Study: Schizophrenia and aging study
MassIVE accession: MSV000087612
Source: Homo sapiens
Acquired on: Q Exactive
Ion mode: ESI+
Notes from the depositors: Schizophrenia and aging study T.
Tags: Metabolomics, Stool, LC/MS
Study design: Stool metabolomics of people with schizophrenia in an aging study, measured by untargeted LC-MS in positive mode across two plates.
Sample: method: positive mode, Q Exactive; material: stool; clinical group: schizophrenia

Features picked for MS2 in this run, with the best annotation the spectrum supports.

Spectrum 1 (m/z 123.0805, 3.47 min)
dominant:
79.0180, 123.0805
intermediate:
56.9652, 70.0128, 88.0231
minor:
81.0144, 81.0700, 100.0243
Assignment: Ion formula C8H11O+; adduct and structure open. Possibly formed in the source. Estimated probability 1.00.
Fragment ions: 79.0180: C5H3O+ (loss of C3H8) | 123.0805: C8H11O+ precursor

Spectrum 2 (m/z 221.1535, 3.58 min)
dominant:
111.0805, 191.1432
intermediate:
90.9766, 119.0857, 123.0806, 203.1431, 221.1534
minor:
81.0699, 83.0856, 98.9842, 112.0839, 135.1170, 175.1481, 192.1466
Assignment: Ion formula C14H21O2+; adduct and structure open. Estimated probability 1.00.
Fragment ions: 81.0699: C6H9+ | 83.0856: C6H11+ | 111.0805: C7H11O+ | 119.0857: C9H11+ | 123.0806: C8H11O+ (loss of C6H10O) | 135.1170: C10H15+ (loss of C4H6O2) | 175.1481: C13H19+ (loss of CH2O2) | 191.1432: C13H19O+ (loss of CH2O) | 203.1431: C14H19O+ (loss of H2O) | 221.1534: C14H21O2+ precursor

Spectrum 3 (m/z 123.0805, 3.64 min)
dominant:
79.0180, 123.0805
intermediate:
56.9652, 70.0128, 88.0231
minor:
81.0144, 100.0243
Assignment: Ion C8H11O+, likely [M+H]+ of C8H10O; structure open. Estimated probability 0.99.
Fragment ions: 79.0180: C5H3O+ (loss of C3H8) | 123.0805: C8H11O+ precursor

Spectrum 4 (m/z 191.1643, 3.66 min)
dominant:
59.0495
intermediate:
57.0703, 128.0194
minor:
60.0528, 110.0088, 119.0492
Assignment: Ion C10H23O3+, likely [M+H]+ of C10H22O3; structure open. Likely class: Organooxygen compounds. Estimated probability 0.91.
Candidates for C10H22O3 [M+H]+, with the chance of each: 1-(1-butoxypropan-2-yloxy)propan-2-ol, CCCCOCC(C)OCC(C)O 0.27 | 2-(2-butoxypropoxy)propan-1-ol, CCCCOC(C)COC(C)CO 0.05 | 3-(3-butoxypropoxy)propan-1-ol, CCCCOCCCOCCCO (in silico) 0.03 | 1-(2-butoxypropoxy)propan-2-ol, CCCCOC(C)COCC(C)O 0.03 | other 0.62
Fragment ions: 57.0703: C4H9+ | 59.0495: C3H7O+

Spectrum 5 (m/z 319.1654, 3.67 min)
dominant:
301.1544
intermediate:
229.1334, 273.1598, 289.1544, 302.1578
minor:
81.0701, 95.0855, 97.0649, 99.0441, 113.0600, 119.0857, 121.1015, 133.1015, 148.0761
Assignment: Ion C17H23N2O4+, likely [M+H]+ of C17H22N2O4; structure open. Estimated probability 0.93.
Fragment ions: 81.0701: C6H9+ | 95.0855: C7H11+ | 97.0649: C6H9O+ | 99.0441: C5H7O2+ | 113.0600: C6H9O2+ | 119.0857: C9H11+ | 121.1015: C9H13+ | 133.1015: C10H13+ | 148.0761: C9H10NO+ | 229.1334: C14H17N2O+ (loss of C3H6O3) | 273.1598: C16H21N2O2+ (loss of CH2O2) | 289.1544: C16H21N2O3+ (loss of CH2O) | 301.1544: C17H21N2O3+ (loss of H2O)

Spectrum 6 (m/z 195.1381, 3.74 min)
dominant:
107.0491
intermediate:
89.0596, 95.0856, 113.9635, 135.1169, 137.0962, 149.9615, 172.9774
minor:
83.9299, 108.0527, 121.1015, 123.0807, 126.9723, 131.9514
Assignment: Ion formula C12H19O2+; adduct and structure open. Estimated probability 0.99.
Candidates for C12H18O2 [M+H]+, with the chance of each: C=C(C)C1CC=C(C)C(OC(C)=O)C1 0.31 | 4-(5-methoxypentyl)phenol, COCCCCCc1ccc(O)cc1 0.03 | other 0.66
Fragment ions: 95.0856: C7H11+ | 107.0491: C7H7O+ (loss of C5H12O) | 121.1015: C9H13+ (loss of C3H6O2) | 123.0807: C8H11O+ (loss of C4H8O) | 135.1169: C10H15+ (loss of C2H4O2) | 137.0962: C9H13O+ (loss of C3H6O)

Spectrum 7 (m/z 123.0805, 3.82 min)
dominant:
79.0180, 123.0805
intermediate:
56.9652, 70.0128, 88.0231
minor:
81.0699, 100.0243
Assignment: Ion C8H11O+, likely [M+H]+ of C8H10O; structure open. Estimated probability 0.99.
Fragment ions: 79.0180: C5H3O+ (loss of C3H8) | 81.0699: C6H9+ (loss of C2H2O) | 123.0805: C8H11O+ precursor

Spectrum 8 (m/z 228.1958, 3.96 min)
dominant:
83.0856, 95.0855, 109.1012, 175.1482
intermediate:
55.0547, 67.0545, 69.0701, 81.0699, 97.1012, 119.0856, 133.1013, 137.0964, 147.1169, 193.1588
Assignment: Ion formula C13H26NO2+; adduct and structure open. Estimated probability 1.00.
Fragment ions: 55.0547: C4H7+ | 67.0545: C5H7+ | 69.0701: C5H9+ | 81.0699: C6H9+ | 83.0856: C6H11+ | 95.0855: C7H11+ | 97.1012: C7H13+ | 109.1012: C8H13+ | 119.0856: C9H11+ | 133.1013: C10H13+ (loss of C3H13NO2) | 147.1169: C11H15+ (loss of C2H11NO2) | 175.1482: C13H19+ (loss of 2 H2O + NH3) | 193.1588: C13H21O+ (loss of H2O + NH3)

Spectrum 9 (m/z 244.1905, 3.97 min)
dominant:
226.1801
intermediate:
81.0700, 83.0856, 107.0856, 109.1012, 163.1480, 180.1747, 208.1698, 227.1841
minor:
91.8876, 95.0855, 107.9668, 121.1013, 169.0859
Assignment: Ion C13H26NO3+, likely [M+H]+ of C13H25NO3; structure open. Likely class: Fatty Acyls. Estimated probability 0.93.
Candidates for C13H25NO3 [M+H]+, with the chance of each: 13-amino-13-oxotridecanoic acid, NC(=O)CCCCCCCCCCCC(=O)O (in silico) 0.21 | other 0.79
Fragment ions: 81.0700: C6H9+ | 83.0856: C6H11+ | 95.0855: C7H11+ | 107.0856: C8H11+ | 109.1012: C8H13+ | 121.1013: C9H13+ | 163.1480: C12H19+ (loss of CH7NO3) | 180.1747: C12H22N+ (loss of CH2O2 + H2O) | 208.1698: C13H22NO+ (loss of 2 H2O) | 226.1801: C13H24NO2+ (loss of H2O)

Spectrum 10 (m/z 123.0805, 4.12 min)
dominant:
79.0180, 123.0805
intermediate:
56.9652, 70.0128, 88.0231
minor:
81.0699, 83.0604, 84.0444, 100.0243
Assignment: Ion C8H11O+, likely [M+H]+ of C8H10O; structure open. Estimated probability 0.99.
Fragment ions: 79.0180: C5H3O+ (loss of C3H8) | 81.0699: C6H9+ (loss of C2H2O) | 123.0805: C8H11O+ precursor

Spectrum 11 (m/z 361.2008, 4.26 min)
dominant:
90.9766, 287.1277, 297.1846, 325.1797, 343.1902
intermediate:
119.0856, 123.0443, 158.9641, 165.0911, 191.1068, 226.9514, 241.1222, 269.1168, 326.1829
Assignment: Ion C21H29O5+, likely [M+H]+ of C21H28O5; structure open. Estimated probability 0.91.
Fragment ions: 119.0856: C9H11+ | 123.0443: C7H7O2+ | 165.0911: C10H13O2+ | 191.1068: C12H15O2+ | 241.1222: C16H17O2+ | 287.1277: C17H19O4+ (loss of C4H10O) | 297.1846: C20H25O2+ (loss of CH2O2 + H2O) | 325.1797: C21H25O3+ (loss of 2 H2O) | 343.1902: C21H27O4+ (loss of H2O)

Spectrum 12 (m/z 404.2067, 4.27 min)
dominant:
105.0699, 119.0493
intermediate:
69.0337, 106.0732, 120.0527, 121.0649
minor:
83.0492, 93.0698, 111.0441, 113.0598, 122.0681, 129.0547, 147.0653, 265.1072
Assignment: Ion C22H30NO6+, likely [M+NH4]+ of C22H26O6; structure open. Estimated probability 0.96.
Candidates for C22H26O6 [M+NH4]+, with the chance of each: Cc1ccc(C2OC3COC(c4ccc(C)cc4)OC3C(C(O)CO)O2)cc1 0.38 | Cc1ccc(C2OCC(C(O)C(O)C3COC(c4ccc(C)cc4)O3)O2)cc1 0.07 | Cc1ccccc1C1OC2COC(c3ccccc3C)OC2C(C(O)CO)O1 0.04 | Cc1ccc(C2OCC(C3OC(c4ccc(C)cc4)OC3C(O)CO)O2)cc1 0.04 | Cc1cccc(C2OC3COC(c4cccc(C)c4)OC3C(C(O)CO)O2)c1 0.03 | other 0.44
Fragment ions: 69.0337: C4H5O+ | 83.0492: C5H7O+ | 93.0698: C7H9+ | 105.0699: C8H9+ | 111.0441: C6H7O2+ | 113.0598: C6H9O2+ | 119.0493: C8H7O+ | 121.0649: C8H9O+ | 129.0547: C6H9O3+ | 147.0653: C6H11O4+ | 265.1072: C14H17O5+

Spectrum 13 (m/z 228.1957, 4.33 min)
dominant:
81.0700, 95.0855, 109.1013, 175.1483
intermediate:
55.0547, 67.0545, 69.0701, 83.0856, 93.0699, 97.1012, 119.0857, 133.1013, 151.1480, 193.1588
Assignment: Ion formula C13H26NO2+; adduct and structure open. Likely class: Fatty Acyls. Estimated probability 1.00.
Fragment ions: 55.0547: C4H7+ | 67.0545: C5H7+ | 69.0701: C5H9+ | 81.0700: C6H9+ | 83.0856: C6H11+ | 93.0699: C7H9+ | 95.0855: C7H11+ | 97.1012: C7H13+ | 109.1013: C8H13+ | 119.0857: C9H11+ | 133.1013: C10H13+ (loss of C3H13NO2) | 151.1480: C11H19+ (loss of C2H7NO2) | 175.1483: C13H19+ (loss of 2 H2O + NH3) | 193.1588: C13H21O+ (loss of H2O + NH3)

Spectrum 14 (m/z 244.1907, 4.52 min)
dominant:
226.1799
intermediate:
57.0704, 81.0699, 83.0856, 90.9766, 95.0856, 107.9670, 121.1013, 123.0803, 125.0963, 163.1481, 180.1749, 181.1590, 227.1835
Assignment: Ion C13H26NO3+, likely [M+H]+ of C13H25NO3; structure open. Likely class: Fatty Acyls. Estimated probability 0.93.
Candidates for C13H25NO3 [M+H]+, with the chance of each: 13-amino-13-oxotridecanoic acid, NC(=O)CCCCCCCCCCCC(=O)O (in silico) 0.13 | N-Undecanoylglycine, CCCCCCCCCCC(=O)NCC(=O)O 0.05 | other 0.82
Fragment ions: 57.0704: C4H9+ | 81.0699: C6H9+ | 83.0856: C6H11+ | 95.0856: C7H11+ | 121.1013: C9H13+ | 123.0803: C8H11O+ | 125.0963: C8H13O+ | 163.1481: C12H19+ (loss of CH7NO3) | 180.1749: C12H22N+ (loss of CH2O2 + H2O) | 181.1590: C12H21O+ (loss of CH5NO2) | 226.1799: C13H24NO2+ (loss of H2O)

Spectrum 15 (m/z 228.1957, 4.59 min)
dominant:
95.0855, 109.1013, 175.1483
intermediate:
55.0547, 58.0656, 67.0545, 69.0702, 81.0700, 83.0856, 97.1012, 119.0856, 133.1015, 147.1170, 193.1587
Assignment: Ion formula C13H26NO2+; adduct and structure open. Estimated probability 1.00.
Fragment ions: 55.0547: C4H7+ | 58.0656: C3H8N+ | 67.0545: C5H7+ | 69.0702: C5H9+ | 81.0700: C6H9+ | 83.0856: C6H11+ | 95.0855: C7H11+ | 97.1012: C7H13+ | 109.1013: C8H13+ | 119.0856: C9H11+ | 133.1015: C10H13+ (loss of C3H13NO2) | 147.1170: C11H15+ (loss of C2H11NO2) | 175.1483: C13H19+ (loss of 2 H2O + NH3) | 193.1587: C13H21O+ (loss of H2O + NH3)

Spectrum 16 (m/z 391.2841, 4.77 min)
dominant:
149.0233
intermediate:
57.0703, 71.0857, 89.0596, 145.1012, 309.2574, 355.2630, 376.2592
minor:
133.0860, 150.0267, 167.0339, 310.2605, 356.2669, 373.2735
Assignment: Ion formula C24H39O4+; adduct and structure open. Estimated probability 1.00.
Fragment ions: 57.0703: C4H9+ | 71.0857: C5H11+ | 145.1012: C11H13+ | 149.0233: C8H5O3+ | 167.0339: C8H7O4+ | 309.2574: C23H33+ (loss of CH6O4) | 355.2630: C24H35O2+ (loss of 2 H2O) | 373.2735: C24H37O3+ (loss of H2O)

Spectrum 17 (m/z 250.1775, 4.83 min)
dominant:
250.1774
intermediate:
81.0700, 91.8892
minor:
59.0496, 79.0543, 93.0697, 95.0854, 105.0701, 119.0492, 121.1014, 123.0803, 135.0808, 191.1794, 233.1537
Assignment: Ion formula C13H25NNaO2+; adduct and structure open. Another ion of the same compound would help confirm this. Estimated probability 0.98.
Fragment ions: 59.0496: C3H7O+ | 79.0543: C6H7+ | 81.0700: C6H9+ | 93.0697: C7H9+ | 95.0854: C7H11+ | 105.0701: C8H9+ | 121.1014: C9H13+ | 123.0803: C8H11O+ | 135.0808: C9H11O+ | 250.1774: C13H25NNaO2+ precursor

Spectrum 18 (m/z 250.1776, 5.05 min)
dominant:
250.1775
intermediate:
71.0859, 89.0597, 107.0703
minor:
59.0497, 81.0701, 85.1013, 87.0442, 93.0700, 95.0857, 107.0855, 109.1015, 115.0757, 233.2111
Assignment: Ion formula C13H25NNaO2+; adduct and structure open. Another ion of the same compound would help confirm this. Estimated probability 0.96.
Fragment ions: 59.0497: C3H7O+ | 71.0859: C5H11+ | 81.0701: C6H9+ | 85.1013: C6H13+ | 87.0442: C4H7O2+ | 93.0700: C7H9+ | 95.0857: C7H11+ | 107.0855: C8H11+ | 109.1015: C8H13+ | 115.0757: C6H11O2+ | 250.1775: C13H25NNaO2+ precursor

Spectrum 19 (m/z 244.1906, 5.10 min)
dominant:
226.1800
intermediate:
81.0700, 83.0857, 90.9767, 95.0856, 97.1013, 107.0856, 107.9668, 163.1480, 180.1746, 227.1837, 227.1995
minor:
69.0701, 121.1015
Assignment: Ion C13H26NO3+, likely [M+H]+ of C13H25NO3; structure open. Likely class: Fatty Acyls. Estimated probability 0.93.
Candidates for C13H25NO3 [M+H]+, with the chance of each: 13-amino-13-oxotridecanoic acid, NC(=O)CCCCCCCCCCCC(=O)O (in silico) 0.13 | N-Undecanoylglycine, CCCCCCCCCCC(=O)NCC(=O)O 0.05 | other 0.82
Fragment ions: 69.0701: C5H9+ | 81.0700: C6H9+ | 83.0857: C6H11+ | 95.0856: C7H11+ | 97.1013: C7H13+ | 107.0856: C8H11+ | 121.1015: C9H13+ | 163.1480: C12H19+ (loss of CH7NO3) | 180.1746: C12H22N+ (loss of CH2O2 + H2O) | 226.1800: C13H24NO2+ (loss of H2O)

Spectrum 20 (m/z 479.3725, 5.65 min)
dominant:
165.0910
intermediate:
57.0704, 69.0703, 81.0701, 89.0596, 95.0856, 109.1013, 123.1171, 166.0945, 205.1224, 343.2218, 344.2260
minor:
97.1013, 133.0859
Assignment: Ion C29H51O5+, likely [M+H]+ of C29H50O5; structure open. Likely class: Prenol lipids. Estimated probability 0.96.
Candidates for C29H50O5 [M+H]+, with the chance of each: Cc1c(C)c2c(c(C)c1O)CCC(C)(CCCC(C)CCCC(C)(O)CCC(O)C(C)(C)O)O2 0.28 | Cc1c(C)c2c(c(C)c1O)CCC(C)(CCCC(CO)CCCC(CO)CCCC(C)CO)O2 0.08 | CCC(O)C(O)CCC(C)(O)CCCC(C)CCCC1(C)CCc2c(C)c(O)c(C)c(C)c2O1 0.07 | other 0.57
Fragment ions: 57.0704: C4H9+ | 69.0703: C5H9+ | 81.0701: C6H9+ | 95.0856: C7H11+ | 97.1013: C7H13+ | 109.1013: C8H13+ | 123.1171: C9H15+ | 165.0910: C10H13O2+ | 205.1224: C13H17O2+
